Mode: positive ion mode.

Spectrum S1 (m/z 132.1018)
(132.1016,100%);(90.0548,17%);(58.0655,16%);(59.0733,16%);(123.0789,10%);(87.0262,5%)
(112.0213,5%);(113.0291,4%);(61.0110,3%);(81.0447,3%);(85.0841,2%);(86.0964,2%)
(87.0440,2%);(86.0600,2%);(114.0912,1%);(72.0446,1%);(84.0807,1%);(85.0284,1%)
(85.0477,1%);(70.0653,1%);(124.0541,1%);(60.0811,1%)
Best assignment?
The ion is C6H14NO2+. Confidence 0.98. tR 0.3 min.
Peak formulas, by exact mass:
58.0655 = C3H8N+ loss of C3H6O2
60.0811 = C3H10N+ loss of C3H4O2
70.0653 = C4H8N+ loss of C2H6O2
72.0446 = C3H6NO+ loss of C3H8O
84.0807 = C5H10N+ loss of CH4O2
86.0600 = C4H8NO+ loss of C2H6O
86.0964 = C5H12N+ loss of CH2O2
87.0440 = C4H7O2+ loss of C2H7N
90.0548 = C3H8NO2+ loss of C3H6
114.0912 = C6H12NO+ loss of H2O
132.1016 = precursor

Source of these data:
Organism or sample type: Mus musculus
Mass spectrometer: Q Exactive
Sleep: sleep deprivation
Latitude and longitude as deposited: 42.06 N, 87.67 W
Time: necropsy
Method: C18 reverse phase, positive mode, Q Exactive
Extract: methanol-water (1:1)
Material: stool
Treatment: BBS (control)
Strain: C57BL/6N
Data set: ONR Primary - Stool
